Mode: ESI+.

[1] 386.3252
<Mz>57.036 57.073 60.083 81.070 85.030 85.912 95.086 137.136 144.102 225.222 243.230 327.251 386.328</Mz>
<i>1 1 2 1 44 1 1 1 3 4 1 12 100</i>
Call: acylcarnitine; CAR 15:0; C22H43NO4; [M+H]+. The spectrum gives chain length, not branching or attachment site. tR 7.4 min.
Peaks:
85.030: C4H5O2+
144.102: C7H14NO2+
225.222: C15H29O+
386.328: C22H44NO4+ precursor

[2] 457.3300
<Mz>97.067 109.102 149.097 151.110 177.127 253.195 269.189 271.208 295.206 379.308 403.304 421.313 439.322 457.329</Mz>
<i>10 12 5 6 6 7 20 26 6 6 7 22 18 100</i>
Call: C29H45O4+; most likely C29H44O4 as [M+H]+. No structure assigned. Estimated probability 0.82. tR 7.4 min.
Peaks:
97.067: C6H9O+
109.102: C8H13+
149.097: C10H13O+
177.127: C12H17O+
253.195: C19H25+
269.189: C19H25O+
271.208: C19H27O+
295.206: C21H27O+
403.304: C29H39O+
421.313: C29H41O2+
439.322: C29H43O3+
457.329: C29H45O4+ precursor

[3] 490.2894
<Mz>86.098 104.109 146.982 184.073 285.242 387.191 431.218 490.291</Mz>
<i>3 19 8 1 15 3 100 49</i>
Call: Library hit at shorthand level: LPC 14:0 | C22H46NO7P | [M+Na]+. Branching and the place of the chain on the backbone are not determined. tR 7.4 min.
Peaks:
86.098: C5H12N+
104.109: C5H14NO+
146.982: C2H5NaO4P+
285.242: C17H33O3+
387.191: C17H33NaO6P+
431.218: C19H37NaO7P+
490.291: C22H46NNaO7P+ precursor

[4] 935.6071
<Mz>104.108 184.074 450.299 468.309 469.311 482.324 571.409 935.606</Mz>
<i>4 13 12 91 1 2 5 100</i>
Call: Ion formula C44H93N2O14P2+; adduct and structure open. Estimated probability 0.98. tR 7.4 min.
Peaks:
184.074: C5H15NO4P+
935.606: C44H93N2O14P2+ precursor

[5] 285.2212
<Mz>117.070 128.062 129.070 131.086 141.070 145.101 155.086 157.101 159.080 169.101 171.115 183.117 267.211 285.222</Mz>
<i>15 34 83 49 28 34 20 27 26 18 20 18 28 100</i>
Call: Ion formula C20H29O+; adduct and structure open. Estimated probability 1.00. tR 7.5 min.
Peaks:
117.070: C9H9+
129.070: C10H9+
131.086: C10H11+
141.070: C11H9+
145.101: C11H13+
155.086: C12H11+
157.101: C12H13+
159.080: C11H11O+
169.101: C13H13+
183.117: C14H15+
267.211: C20H27+
285.222: C20H29O+ precursor

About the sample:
Sample origin: Homo sapiens
Acquired on: Q-Tof Premier
Study design: Serum metabolomics of human samples analysed by LC-MS on a Q-Tof Premier.
Method: Q-Tof Premier
Material: serum
Project: serum metabolomics
